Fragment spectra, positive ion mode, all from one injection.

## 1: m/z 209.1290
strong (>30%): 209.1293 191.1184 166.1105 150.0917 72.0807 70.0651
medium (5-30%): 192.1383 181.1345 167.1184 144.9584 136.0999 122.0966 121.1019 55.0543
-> Composition C11H17N2O2+; not identified further. Estimated probability 0.98. Elutes at 4.1 min.
Peak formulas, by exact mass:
- 209.1293 = precursor
- 191.1184 = C11H15N2O+ loss of H2O
- 181.1345 = C10H17N2O+ loss of CO
- 167.1184 = C9H15N2O+ loss of C2H2O
- 166.1105 = C9H14N2O+•
- 150.0917 = C9H12NO+ loss of C2H5NO
- 136.0999 = C8H12N2+•
- 122.0966 = C8H12N+ loss of C3H5NO2
- 121.1019 = C9H13+ loss of C2H4N2O2
- 72.0807 = C4H10N+ loss of C7H7NO2
- 70.0651 = C4H8N+ loss of C7H9NO2
- 55.0543 = C4H7+ loss of C7H10N2O2

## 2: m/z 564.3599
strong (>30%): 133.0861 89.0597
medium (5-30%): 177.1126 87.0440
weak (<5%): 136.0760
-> Tentative: dodecaethylene glycol (C24H50O13, [M+NH4]+), OCCOCCOCCOCCOCCOCCOCCOCCOCCOCCOCCOCCO, or a close isomer. Compound class: Organic oxygen compounds > Organooxygen compounds. Elutes at 4.1 min.
Peak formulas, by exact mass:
- 177.1126 = C8H17O4+
- 133.0861 = C6H13O3+
- 89.0597 = C4H9O2+
- 87.0440 = C4H7O2+

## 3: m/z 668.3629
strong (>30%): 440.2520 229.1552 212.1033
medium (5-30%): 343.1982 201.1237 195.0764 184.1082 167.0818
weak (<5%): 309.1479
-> Ion C30H50N7O10+, likely [M+H]+ of C30H49N7O10; structure open. Class: Peptidomimetics. Estimated probability 0.99. Elutes at 4.2 min.
Peak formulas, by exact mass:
- 343.1982 = C15H27N4O5+
- 309.1479 = C20H21O3+
- 229.1552 = C11H21N2O3+
- 212.1033 = C9H14N3O3+
- 201.1237 = C9H17N2O3+
- 195.0764 = C9H11N2O3+
- 184.1082 = C8H14N3O2+
- 167.0818 = C8H11N2O2+

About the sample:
Organism or sample type: Burkholderia
MS platform: Orbitrap ID-X
Study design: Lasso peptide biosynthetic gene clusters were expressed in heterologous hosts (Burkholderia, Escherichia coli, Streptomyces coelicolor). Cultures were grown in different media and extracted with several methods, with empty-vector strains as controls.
Preparation in this study: Culture extracts made by butanol extraction, XAD resin adsorption or methanol pellet extraction; non-targeted LC-MS/MS on an Orbitrap ID-X.
Run details: method: Orbitrap ID-X LC-MS/MS; medium: M20; extract: butanol
Dataset: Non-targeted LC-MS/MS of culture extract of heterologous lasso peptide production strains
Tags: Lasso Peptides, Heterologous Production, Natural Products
